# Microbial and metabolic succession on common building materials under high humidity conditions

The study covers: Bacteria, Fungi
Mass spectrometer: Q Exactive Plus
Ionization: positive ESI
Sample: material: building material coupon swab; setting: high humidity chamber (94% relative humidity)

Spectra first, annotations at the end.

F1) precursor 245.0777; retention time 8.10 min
55.0548 30 C4H7+ (C8H7NaO4 lost)
57.0706 27 C4H9+ (C8H5NaO4 lost)
62.0608 38
93.0703 28 C7H9+ (C5H5NaO4 lost)
95.0859 49 C7H11+ (C5H3NaO4 lost)
107.0856 43 C8H11+ (C4H3NaO4 lost)
109.0650 30 C7H9O+ (C5H5NaO3 lost)
109.1018 38 C8H13+ (C4HNaO4 lost)
111.0441 41 C6H7O2+ (C6H7NaO2 lost)
121.1008 36 C9H13+ (C3HNaO4 lost)
141.0905 100 C8H13O2+ (C4HNaO2 lost)
145.1011 28
163.1113 38
165.0912 41 C10H13O2+ (C2HNaO2 lost)
169.0856 47 C9H13O3+ (C3HNaO lost)
191.1066 31
198.9908 28
245.0775 32 precursor
F2) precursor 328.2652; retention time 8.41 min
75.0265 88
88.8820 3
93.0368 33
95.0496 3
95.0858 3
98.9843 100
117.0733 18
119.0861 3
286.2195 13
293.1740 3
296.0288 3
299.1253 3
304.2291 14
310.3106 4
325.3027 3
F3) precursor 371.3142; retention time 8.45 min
83.0496 13 C5H7O+
96.0810 11
101.0600 32 C5H9O2+
111.0441 30 C6H7O2+
129.0547 15 C6H9O3+
155.1345 7
175.1785 7
227.8726 8
275.9084 10
283.2621 100 C18H35O2+ (C4H8O2 lost)
299.8513 7
307.1155 9
310.3096 32
F4) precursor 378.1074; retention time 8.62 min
96.0446 6 C5H6NO+
98.0059 2
172.0390 4 C10H6NO2+
221.9394 5
251.8954 5
252.9027 2
269.9053 11
300.0764 5 C18H10N3O2+ (C2H6O3 lost)
301.0830 13 C15H13N2O5+ (C5H3N lost)
360.0959 100 C20H14N3O4+ (H2O lost)
361.0990 15
F5) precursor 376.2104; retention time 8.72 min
107.0497 3
135.0802 67 C9H11O+
136.0835 6
161.0959 16 C11H13O+
173.0960 9 C12H13O+
191.1062 100 C12H15O2+ (*C(C)(C)c1ccc(OCC2CO2)cc1)
192.1098 6
209.1166 56 C12H17O3+ (*C(C)(C)c1ccc(OCC(O)CO)cc1)
210.1191 5
219.9407 3
249.8976 2
267.9076 6
316.0703 6
F6) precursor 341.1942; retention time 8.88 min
71.0496 8 C4H7O+
83.0498 9 C5H7O+
90.0235 11
91.0546 10 C7H7+
101.0596 10 C5H9O2+
107.0495 37 C7H7O+
114.0915 10
149.0596 50 C9H9O2+ (C9H20O4 lost)
163.1122 13 C11H15O+ (C7H14O5 lost)
267.1218 100 C14H19O5+ (C4H10O lost)
301.1415 66
F7) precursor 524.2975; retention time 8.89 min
67.0547 7 C5H7+
69.0705 15 C5H9+
81.0703 19 C6H9+
83.0859 16 C6H11+
95.0858 17 C7H11+
97.1012 8 C7H13+
121.1011 16 C9H13+
135.1166 7 C10H15+
142.9854 4
147.0438 14 C9H7O2+
149.1324 6 C11H17+
219.1016 15 C13H15O3+
247.2417 5 C18H31+
265.2537 6
269.8727 5
339.2878 100 C21H39O3+ (C3H8NO6P lost)
340.2928 16
352.2856 5 C21H38NO3+ (C3H9O6P lost)
F8) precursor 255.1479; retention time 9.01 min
51.0714 1
59.0497 2
61.0095 2
81.0706 2
95.0858 4 C7H11+ (C9H8N2O lost)
96.0449 2
109.1010 2
121.1009 2
134.0598 68 C8H8NO+ (C8H11N lost)
148.0753 50 C9H10NO+ (C7H9N lost)
163.0752 8
190.9451 2
209.1166 2
214.0594 2
239.1088 8
240.1253 11 C15H16N2O+•
255.1485 100 precursor
F9) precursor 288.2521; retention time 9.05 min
57.0706 2
69.0704 11
70.0656 9 C4H8N+
88.0760 51 C4H10NO+
95.0493 3
106.0863 100 C4H12NO2+ (C12H22O lost)
107.0491 3
111.1173 4
119.0854 26
135.0799 4
148.8124 2
227.2002 29 C14H27O2+ (C2H7NO lost)
228.2038 3
270.2418 3 C16H32NO2+ (H2O lost)
288.2521 3 precursor
F10) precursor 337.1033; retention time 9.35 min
57.0706 5 C4H9+
67.0547 8 C5H7+
68.9628 4
69.0704 5 C5H9+
81.0704 20 C6H9+
93.0701 4 C7H9+
93.9852 4
95.0858 18 C7H11+
114.0907 6
131.0856 5 C10H11+
135.1176 5 C10H15+
149.0233 6 C8H5O3+ (C10H13NaO2 lost)
324.6622 6
337.1024 100 precursor
F11) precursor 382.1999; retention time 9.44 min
56.0501 6 C3H6N+
135.0800 14 C9H11O+
161.0959 6 C11H13O+
173.0957 14 C12H13O+
191.1059 100 C12H15O2+ (C11H13NO2 lost)
192.1101 9
232.1334 7 C14H18NO2+ (C9H10O2 lost)
310.2859 2
382.1998 12 precursor
F12) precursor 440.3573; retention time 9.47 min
57.0705 10 C4H9+
59.8989 4
63.9682 4
85.1013 5 C6H13+
89.0600 100 C4H9O2+
100.1123 12
133.0857 44 C6H13O3+
191.1066 6 C12H15O2+
202.0325 5
421.7803 6
F13) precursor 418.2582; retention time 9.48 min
74.0972 2
75.0445 2
89.0601 4
98.9843 3
108.0443 3
133.0856 3
135.0800 52 C9H11O+
136.0830 2
149.0237 3
161.0957 3
173.0959 8 C12H13O+
175.1118 2
180.9832 2
191.1059 100 C12H15O2+
192.1095 7
209.1166 54 C12H17O3+
210.1203 3
301.9143 2
F14) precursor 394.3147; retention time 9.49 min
61.0289 4 C2H5O2+
69.0341 17 C4H5O+
81.0339 3
85.0287 100 C4H5O2+
97.0285 29 C5H5O2+
99.0444 5 C5H7O2+
109.0284 13 C6H5O2+
127.0388 26 C6H7O3+
135.0800 12 C9H11O+
145.0494 12 C6H9O4+
149.0228 2
161.0957 3
191.1050 13
197.2013 3
227.0826 20
291.6942 2
376.2592 16
377.3519 10
F15) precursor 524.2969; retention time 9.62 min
55.0549 3
67.0549 9 C5H7+
69.0704 11 C5H9+
79.0548 3
81.0704 16 C6H9+
83.0859 11 C6H11+
93.0702 3
95.0857 13 C7H11+
97.1013 11 C7H13+
107.0861 3
109.1014 10 C8H13+
121.1013 11 C9H13+
135.1166 10 C10H15+
149.1324 6 C11H17+
247.2427 5 C18H31+
338.2774 10
339.2876 100 C21H39O3+ (C3H8NO6P lost)
340.2921 14
F16) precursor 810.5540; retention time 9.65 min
57.0705 4 C4H9+
71.0860 21 C5H11+
72.9221 2
74.9383 2
85.1017 5 C6H13+
87.0444 33 C4H7O2+
89.0600 100 C4H9O2+
121.0648 17 C8H9O+
133.0856 44 C6H13O3+
147.0804 12 C10H11O+
148.8148 3
149.0957 6 C10H13O+
163.1108 2
165.0910 4 C10H13O2+
247.2048 46 C17H27O+
289.2514 3
291.2295 26
742.0482 3
F17) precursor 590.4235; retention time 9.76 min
57.0705 10 C4H9+
71.0860 23 C5H11+
85.1016 11 C6H13+
87.0446 14 C4H7O2+
89.0600 100
93.0703 4
121.0646 43 C8H9O+
133.0856 51
147.0800 17 C10H11O+
163.1114 5 C11H15O+
165.0909 17 C10H13O2+
177.1125 9
209.1163 5 C12H17O3+
247.2046 41 C17H27O+
248.2100 4
291.2309 48 C19H31O2+
292.2350 4
536.9523 4
F18) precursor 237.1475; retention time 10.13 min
55.9355 6
57.0706 6 C4H9+ (C10H12O3 lost)
81.0701 7 C6H9+ (C8H12O3 lost)
107.0493 100 C7H7O+ (C7H14O2 lost)
126.9716 9
141.0477 8
149.0587 11 C9H9O2+ (C5H12O lost)
159.0652 31
172.9777 13
198.9909 11
F19) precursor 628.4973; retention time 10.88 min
57.0705 12 C4H9+
71.0860 9 C5H11+
72.9209 5
85.1017 7 C6H13+
89.0599 100 C4H9O2+
121.1240 5
133.0857 35 C6H13O3+
177.1131 6
182.9068 5
261.8928 5
273.1068 6
436.6508 6
548.9312 7
594.8469 7

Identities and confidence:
F1 (245.0777): Ion formula C12H14NaO4+; adduct and structure open.
Possible structures for C12H14O4 [M+Na]+ (probability): dimecrotic acid, COc1ccc(C(C)=CC(=O)O)c(OC)c1 0.10; something else 0.90
F2 (328.2652): Unknown.
F3 (371.3142): Ion C22H43O4+, likely [M+H]+ of C22H42O4; structure open. Class: Fatty Acyls. Confidence 0.96.
Possible structures for C22H42O4 [M+H]+ (probability): Dioctyl adipate, CCCCCCCCOC(=O)CCCCC(=O)OCCCCCCCC 0.22; Di(2-ethylhexyl) adipate, CCCCC(CC)COC(=O)CCCCC(=O)OCC(CC)CCCC 0.09; 6-hexadecoxy-6-oxohexanoic acid, CCCCCCCCCCCCCCCCOC(=O)CCCCC(=O)O 0.04; something else 0.65
F4 (378.1074): Ion C20H16N3O5+, likely [M+H]+ of C20H15N3O5; structure open.
F5 (376.2104): Neutral formula C21H26O5 ([M+NH4]+); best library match Bisphenol A (2,3-dihydroxypropyl) glycidyl ether, SMILES CC(C)(c1ccc(OCC(O)CO)cc1)c1ccc(OCC2CO2)cc1.
F6 (341.1942): Ion C18H29O6+, likely [M+H]+ of C18H28O6; structure open. Class: Benzene and substituted derivatives. Confidence 0.94.
Possible structures for C18H28O6 [M+H]+ (probability): CC(C)(C)c1cc(CCC(=O)OCC(CO)(CO)CO)ccc1O (in silico) 0.21; something else 0.79
F7 (524.2975): Ion formula C24H47NO9P+; adduct and structure open. Class: Glycerophospholipids.
F8 (255.1479): Ion formula probably C16H19N2O+. Confidence 0.69.
Possible structures for C16H18N2O [M+H]+ (probability): N,N-dimethyl-4-[4-(methylamino)benzoyl]aniline, CNc1ccc(C(=O)c2ccc(N(C)C)cc2)cc1 0.48; something else 0.52
F9 (288.2521): Neutral formula C16H33NO3 ([M+H]+); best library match Lauryl diethanolamide, SMILES CCCCCCCCCCCC(=O)N(CCO)CCO. The spectrum does not place double bonds or branches. Compound class: Fatty Acyls.
F10 (337.1033): Ion C18H18NaO5+, likely [M+Na]+ of C18H18O5; structure open.
F11 (382.1999): Ion formula C23H28NO4+; adduct and structure open. Class: Benzene and substituted derivatives.
F12 (440.3573): Ion C22H50NO7+, likely [M+NH4]+ of C22H46O7; structure open. Class: Organooxygen compounds. Confidence 0.94.
Possible structures for C22H46O7 [M+NH4]+ (probability): CCCCCCCCCCOCCOCCOCCOCCOCCOCCO 0.49; something else 0.51
F13 (418.2582): Ion C24H36NO5+, likely [M+NH4]+ of C24H32O5; structure open. Class: Benzene and substituted derivatives.
Possible structures for C24H32O5 [M+NH4]+ (probability): CCCOCC(O)COc1ccc(C(C)(C)c2ccc(OCC3CO3)cc2)cc1 0.27; CC(C)OCC(O)COc1ccc(C(C)(C)c2ccc(OCC3CO3)cc2)cc1 (in silico) 0.16; something else 0.57
F14 (394.3147): Ion C20H44NO6+, likely [M+NH4]+ of C20H40O6; structure open.
Possible structures for C20H40O6 [M+NH4]+ (probability): 2-(hydroxymethyl)-6-tetradecoxyoxane-3,4,5-triol, CCCCCCCCCCCCCCOC1OC(CO)C(O)C(O)C1O 0.44; 6-(hydroxymethyl)-3-tetradecoxyoxane-2,4,5-triol, CCCCCCCCCCCCCCOC1C(O)OC(CO)C(O)C1O 0.09; 2-[(1R)-1,2-dihydroxyethyl]-5-tetradecoxyoxolane-3,4-diol, CCCCCCCCCCCCCCOC1OC(C(O)CO)C(O)C1O 0.06; 6-(hydroxymethyl)-4-tetradecoxyoxane-2,3,5-triol, CCCCCCCCCCCCCCOC1C(O)C(O)OC(CO)C1O 0.06; 2-(hydroxymethyl)-2-tetradecoxyoxane-3,4,5-triol, CCCCCCCCCCCCCCOC1(CO)OCC(O)C(O)C1O 0.05; something else 0.30
F15 (524.2969): Ion formula C24H47NO9P+; adduct and structure open. Class: Glycerophospholipids.
F16 (810.5540): Ion C41H80NO14+, likely [M+NH4]+ of C41H76O14; structure open. Class: Phenol ethers.
Possible structures for C41H76O14 [M+NH4]+ (probability): CCCCCCCCCc1ccc(OCCOCCOCCOCCOCCOCCOCCOCCOCCOCCOCCOCCOCCO)cc1 0.46; CCCCCCC(C)(C)c1ccc(OCCOCCOCCOCCOCCOCCOCCOCCOCCOCCOCCOCCOCCO)cc1 0.07; CCC(C)CCC(CC)c1ccc(OCCOCCOCCOCCOCCOCCOCCOCCOCCOCCOCCOCCOCCO)cc1 0.05; CCCCCC(C)(CC)c1ccc(OCCOCCOCCOCCOCCOCCOCCOCCOCCOCCOCCOCCOCCO)cc1 0.04; something else 0.38
F17 (590.4235): Ion C31H60NO9+, likely [M+NH4]+ of C31H56O9; structure open. Class: Phenol ethers. Confidence 0.97.
Possible structures for C31H56O9 [M+NH4]+ (probability): CCCCCCCCCc1ccc(OCCOCCOCCOCCOCCOCCOCCOCCO)cc1 0.42; CCCCCCC(C)(C)c1ccc(OCCOCCOCCOCCOCCOCCOCCOCCO)cc1 0.07; CCC(C)CCC(CC)c1ccc(OCCOCCOCCOCCOCCOCCOCCOCCO)cc1 0.03; something else 0.48
F18 (237.1475): Ion formula C14H21O3+; adduct and structure open. Confidence 0.93.
Possible structures for C14H20O3 [M+H]+ (probability): 2-(4-hexoxyphenyl)acetic acid, CCCCCCOc1ccc(CC(=O)O)cc1 0.12; ethyl 2-(4-butoxyphenyl)acetate, CCCCOc1ccc(CC(=O)OCC)cc1 0.04; 3-(4-hydroxyphenyl)propyl pentanoate, CCCCC(=O)OCCCc1ccc(O)cc1 0.03; something else 0.81
F19 (628.4973): Ion C32H70NO10+, likely [M+NH4]+ of C32H66O10; structure open. Class: Organooxygen compounds.
Possible structures for C32H66O10 [M+NH4]+ (probability): CCCCCCCCCCCCCCOCCOCCOCCOCCOCCOCCOCCOCCOCCO 0.50; something else 0.50
